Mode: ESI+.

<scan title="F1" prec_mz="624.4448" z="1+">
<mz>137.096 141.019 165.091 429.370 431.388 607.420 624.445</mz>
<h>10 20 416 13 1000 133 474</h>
<ann>"" "" "C10H13O2+" "" "C29H51O2+ (loss of C6H11NO6)" "C35H59O8+ (loss of NH3)" "precursor"</ann>
</scan>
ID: Likely formula C35H58O8 ([M+NH4]+, ion C35H62NO8+). Class: Prenol lipids. (p = 1.00). Eluted at 3.2 min.
Structure candidates for C35H58O8 [M+NH4]+, most likely first: Cc1c(C)c2c(c(C)c1OC1OC(C(=O)O)C(O)C(O)C1O)CCC(C)(CCCC(C)CCCC(C)CCCC(C)C)O2 (in silico): 23% | something else: 77%

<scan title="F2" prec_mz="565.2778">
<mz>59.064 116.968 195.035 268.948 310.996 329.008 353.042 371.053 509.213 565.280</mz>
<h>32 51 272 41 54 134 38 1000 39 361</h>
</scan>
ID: Unassigned. Eluted at 0.9 min.

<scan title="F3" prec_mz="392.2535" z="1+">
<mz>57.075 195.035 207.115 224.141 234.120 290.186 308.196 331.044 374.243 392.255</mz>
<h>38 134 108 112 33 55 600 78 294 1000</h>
<ann>"" "" "" "C13H20O3+•" "" "C16H24N3O2+ (loss of C5H10O2)" "C16H26N3O3+ (loss of C5H8O)" "" "C21H32N3O3+ (loss of H2O)" "precursor"</ann>
</scan>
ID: Likely formula C21H33N3O4 ([M+H]+, ion C21H34N3O4+). Class: Benzene and substituted derivatives. (p = 0.96). Eluted at 0.8 min.
Structure candidates for C21H33N3O4 [M+H]+, most likely first: CC(C)(C)C(=O)Nc1cc(NC(=O)C(C)(C)C)c(O)c(NC(=O)C(C)(C)C)c1 (in silico): 4% | CC(C)CC(=O)Nc1cc(NC(=O)CC(C)C)c(O)c(NC(=O)CC(C)C)c1 (in silico): 4% | CCCCC(=O)Nc1cc(NC(=O)CCCC)c(O)c(NC(=O)CCCC)c1 (in silico): 3% | something else: 89%

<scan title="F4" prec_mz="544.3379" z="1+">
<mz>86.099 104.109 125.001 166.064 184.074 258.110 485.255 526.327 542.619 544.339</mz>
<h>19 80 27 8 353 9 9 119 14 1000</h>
<ann>"" "" "C2H6O4P+" "" "C5H15NO4P+" "" "" "C28H49NO6P+ (loss of H2O)" "" "precursor"</ann>
</scan>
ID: Ion formula C28H51NO7P+; adduct and structure open. Class: Glycerophospholipids. (p = 1.00). Eluted at 1.3 min.

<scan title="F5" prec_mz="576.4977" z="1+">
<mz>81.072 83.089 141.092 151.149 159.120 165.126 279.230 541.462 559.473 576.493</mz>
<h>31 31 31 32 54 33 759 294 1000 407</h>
<ann>"" "" "" "" "" "" "C18H31O2+" "C36H61O3+ (loss of H2O + NH3)" "C36H63O4+ (loss of NH3)" "precursor"</ann>
</scan>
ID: Likely formula C36H62O4 ([M+NH4]+, ion C36H66NO4+). (p = 0.96). Eluted at 4.1 min.

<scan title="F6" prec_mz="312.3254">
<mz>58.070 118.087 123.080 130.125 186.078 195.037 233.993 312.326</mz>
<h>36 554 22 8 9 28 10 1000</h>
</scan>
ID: Not annotated. Eluted at 4.0 min.

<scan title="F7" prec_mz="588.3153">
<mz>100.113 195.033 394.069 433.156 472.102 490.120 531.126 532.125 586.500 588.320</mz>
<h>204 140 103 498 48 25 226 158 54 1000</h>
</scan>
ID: No annotation. Eluted at 2.1 min.

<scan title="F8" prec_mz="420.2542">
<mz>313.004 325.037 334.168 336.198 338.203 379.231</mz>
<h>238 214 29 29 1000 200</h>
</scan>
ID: No annotation. Eluted at 3.2 min.

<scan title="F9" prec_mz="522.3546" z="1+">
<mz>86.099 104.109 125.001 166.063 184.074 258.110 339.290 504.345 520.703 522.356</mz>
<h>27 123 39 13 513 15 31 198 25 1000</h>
<ann>"" "" "C2H6O4P+" "" "C5H15NO4P+" "" "C21H39O3+ (loss of C5H14NO4P)" "C26H51NO6P+ (loss of H2O)" "" "precursor"</ann>
</scan>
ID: Ion formula C26H53NO7P+; adduct and structure open. Class: Glycerophospholipids. (p = 1.00). Eluted at 1.7 min.

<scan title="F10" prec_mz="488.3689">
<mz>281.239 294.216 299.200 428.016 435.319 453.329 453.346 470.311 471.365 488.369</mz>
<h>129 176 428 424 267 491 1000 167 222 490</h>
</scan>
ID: Unassigned. Eluted at 0.8 min.

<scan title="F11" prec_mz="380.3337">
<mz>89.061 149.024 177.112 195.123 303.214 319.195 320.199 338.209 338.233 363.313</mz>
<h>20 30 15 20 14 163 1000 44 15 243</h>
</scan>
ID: Not annotated. Eluted at 1.9 min.

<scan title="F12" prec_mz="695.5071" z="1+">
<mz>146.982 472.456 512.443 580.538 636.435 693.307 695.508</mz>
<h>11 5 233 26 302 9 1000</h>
<ann>"" "" "C32H59NNaO2+ (loss of C5H14NO4P)" "" "C34H64NNaO6P+ (loss of C3H9N)" "" "precursor"</ann>
</scan>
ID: [M+Na]+ of SM 32:2;O2, C37H73N2O6P. (p = 0.96). Eluted at 4.5 min.

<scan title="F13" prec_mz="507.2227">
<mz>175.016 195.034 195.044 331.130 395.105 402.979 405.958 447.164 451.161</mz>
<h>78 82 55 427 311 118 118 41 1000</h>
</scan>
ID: Unknown. Eluted at 0.9 min.

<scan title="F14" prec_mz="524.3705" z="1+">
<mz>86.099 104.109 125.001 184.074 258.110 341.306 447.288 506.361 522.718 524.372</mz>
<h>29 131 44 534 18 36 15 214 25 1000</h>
<ann>"" "" "C2H6O4P+" "C5H15NO4P+" "C8H21NO6P+" "C21H41O3+ (loss of C5H14NO4P)" "C23H44O6P+ (loss of C3H11NO)" "C26H53NO6P+ (loss of H2O)" "" "precursor"</ann>
</scan>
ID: C26H54NO7P, seen as [M+H]+: LPC 18:0. The spectrum gives chain length, not branching or attachment site. (lysophosphatidylcholine). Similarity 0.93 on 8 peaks. Eluted at 2.4 min.

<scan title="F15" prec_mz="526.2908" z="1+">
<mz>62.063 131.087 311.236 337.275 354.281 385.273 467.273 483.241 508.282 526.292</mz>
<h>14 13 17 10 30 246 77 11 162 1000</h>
<ann>"" "" "" "C21H37O3+ (loss of C6H8NO4P)" "C24H36NO+ (loss of C3H9O6P)" "" "" "" "C27H43NO6P+ (loss of H2O)" "precursor"</ann>
</scan>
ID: lysophosphatidylethanolamine; LPE 22:6; C27H44NO7P; [M+H]+. Eluted at 1.4 min.

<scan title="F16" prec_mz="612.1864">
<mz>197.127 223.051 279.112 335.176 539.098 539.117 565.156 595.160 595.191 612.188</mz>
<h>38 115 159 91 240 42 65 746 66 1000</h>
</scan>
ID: Unassigned. Eluted at 1.2 min.

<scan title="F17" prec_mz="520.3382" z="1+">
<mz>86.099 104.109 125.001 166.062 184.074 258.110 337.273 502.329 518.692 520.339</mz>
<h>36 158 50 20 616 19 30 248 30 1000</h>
<ann>"" "" "C2H6O4P+" "" "C5H15NO4P+" "" "C21H37O3+ (loss of C5H14NO4P)" "C26H49NO6P+ (loss of H2O)" "" "precursor"</ann>
</scan>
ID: Ion formula C26H51NO7P+; adduct and structure open. Class: Glycerophospholipids. (p = 1.00). Eluted at 1.3 min.

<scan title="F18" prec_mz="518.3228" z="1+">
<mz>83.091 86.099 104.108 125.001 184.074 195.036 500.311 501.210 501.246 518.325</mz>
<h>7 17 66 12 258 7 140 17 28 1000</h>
<ann>"" "" "" "C2H6O4P+" "C5H15NO4P+" "" "" "" "" "precursor"</ann>
</scan>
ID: Fragments are those of a lysophosphatidylcholine. Mass fits LPC 18:3, C26H48NO7P, as [M+H]+. Eluted at 1.1 min.

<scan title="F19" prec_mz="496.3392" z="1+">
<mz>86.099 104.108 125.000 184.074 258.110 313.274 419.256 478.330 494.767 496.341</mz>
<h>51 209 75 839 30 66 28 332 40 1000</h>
<ann>"" "" "C2H6O4P+" "C5H15NO4P+" "" "C19H37O3+ (loss of C5H14NO4P)" "" "C24H49NO6P+ (loss of H2O)" "" "precursor"</ann>
</scan>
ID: Level 3: LPC 16:0 | C24H50NO7P | [M+H]+. The spectrum gives chain length, not branching or attachment site. Eluted at 1.6 min.

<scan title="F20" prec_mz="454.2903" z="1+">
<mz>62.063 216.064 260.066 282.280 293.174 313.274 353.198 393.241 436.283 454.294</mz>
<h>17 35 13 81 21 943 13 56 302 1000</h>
<ann>"" "" "" "C18H36NO+ (loss of C3H9O6P)" "" "C19H37O3+ (loss of C2H8NO4P)" "" "C19H38O6P+ (loss of C2H7NO)" "C21H43NO6P+ (loss of H2O)" "precursor"</ann>
</scan>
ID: Fragments are those of a lysophosphatidylethanolamine. Mass fits LPE 16:0, C21H44NO7P, as [M+H]+. Eluted at 1.7 min.

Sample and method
Source given for the study: Homo sapiens/Rattus norvegicus
Study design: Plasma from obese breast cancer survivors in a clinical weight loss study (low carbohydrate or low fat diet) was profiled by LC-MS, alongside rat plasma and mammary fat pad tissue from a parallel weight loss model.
Sample: method: QTOF positive mode
Title: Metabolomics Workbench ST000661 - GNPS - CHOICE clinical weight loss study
